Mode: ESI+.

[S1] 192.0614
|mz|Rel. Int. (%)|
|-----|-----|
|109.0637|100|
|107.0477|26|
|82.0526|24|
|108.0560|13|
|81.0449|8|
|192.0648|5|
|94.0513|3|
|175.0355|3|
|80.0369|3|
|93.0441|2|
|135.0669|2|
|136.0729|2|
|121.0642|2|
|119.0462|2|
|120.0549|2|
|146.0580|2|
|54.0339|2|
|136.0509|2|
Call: Precursor ion composition C5H10N3O5+; no structure assigned. Retention time: 3.5 min.
Peak formulas, by exact mass: 81.0449 C4H5N2+

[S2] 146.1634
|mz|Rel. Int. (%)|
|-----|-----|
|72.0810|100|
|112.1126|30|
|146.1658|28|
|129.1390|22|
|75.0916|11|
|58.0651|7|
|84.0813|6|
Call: [M+H]+ of C7H19N3: spermidine, NCCCCNCCCN. Class: Organonitrogen compounds. Retention time: 0.9 min.
Peak formulas, by exact mass: 58.0651 C3H8N+; 72.0810 C4H10N+ from *CCCCN; 75.0916 C3H11N2+; 129.1390 C7H17N2+; 146.1658 precursor
Structure candidates for C7H19N3 [M+H]+, most likely first: spermidine, NCCCCNCCCN: 0.95; none of these: 0.05

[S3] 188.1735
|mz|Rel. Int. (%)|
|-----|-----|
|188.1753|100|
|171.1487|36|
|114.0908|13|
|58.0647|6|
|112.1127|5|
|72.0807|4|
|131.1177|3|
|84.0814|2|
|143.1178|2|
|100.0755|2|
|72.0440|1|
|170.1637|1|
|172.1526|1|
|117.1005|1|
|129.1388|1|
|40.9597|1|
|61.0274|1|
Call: Ion C9H22N3O+, likely [M+H]+ of C9H21N3O; structure open. Class: Carboximidic acids and derivatives. Retention time: 1.0 min.
Peak formulas, by exact mass: 58.0647 C3H8N+; 72.0440 C3H6NO+; 72.0807 C4H10N+; 84.0814 C5H10N+; 100.0755 C5H10NO+; 112.1127 C7H14N+; 114.0908 C6H12NO+; 131.1177 C6H15N2O+; 143.1178 C7H15N2O+; 171.1487 C9H19N2O+; 188.1753 precursor

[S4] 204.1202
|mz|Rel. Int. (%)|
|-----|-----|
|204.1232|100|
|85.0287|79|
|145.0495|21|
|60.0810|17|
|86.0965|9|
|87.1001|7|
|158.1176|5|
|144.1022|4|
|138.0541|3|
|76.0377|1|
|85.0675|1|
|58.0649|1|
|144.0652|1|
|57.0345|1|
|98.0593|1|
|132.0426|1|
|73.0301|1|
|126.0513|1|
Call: Composition C9H18NO4+; not identified further. Retention time: 1.3 min.
Peak formulas, by exact mass: 60.0810 C3H10N+; 85.0287 C4H5O2+; 86.0965 C5H12N+; 138.0541 C7H8NO2+; 144.1022 C7H14NO2+; 145.0495 C6H9O4+; 158.1176 C8H16NO2+; 204.1232 precursor

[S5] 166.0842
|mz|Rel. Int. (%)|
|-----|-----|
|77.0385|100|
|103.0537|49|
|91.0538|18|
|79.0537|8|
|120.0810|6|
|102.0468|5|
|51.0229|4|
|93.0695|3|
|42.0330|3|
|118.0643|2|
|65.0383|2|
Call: Composition C9H12NO2+; not identified further. Retention time: 1.6 min.
Peak formulas, by exact mass: 51.0229 C4H3+; 77.0385 C6H5+; 79.0537 C6H7+; 91.0538 C7H7+; 103.0537 C8H7+; 120.0810 C8H10N+

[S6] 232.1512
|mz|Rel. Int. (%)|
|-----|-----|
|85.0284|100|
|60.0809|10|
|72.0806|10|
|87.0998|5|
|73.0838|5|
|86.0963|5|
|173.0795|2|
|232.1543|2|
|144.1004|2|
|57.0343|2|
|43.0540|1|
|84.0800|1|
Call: Composition C11H22NO4+; not identified further. Retention time: 1.8 min.
Peak formulas, by exact mass: 60.0809 C3H10N+; 72.0806 C4H10N+; 85.0284 C4H5O2+; 86.0963 C5H12N+; 232.1543 precursor

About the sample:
Source: Penicillium atrosanguineum
MS platform: 6545 Q-TOF LC/MS
Preparation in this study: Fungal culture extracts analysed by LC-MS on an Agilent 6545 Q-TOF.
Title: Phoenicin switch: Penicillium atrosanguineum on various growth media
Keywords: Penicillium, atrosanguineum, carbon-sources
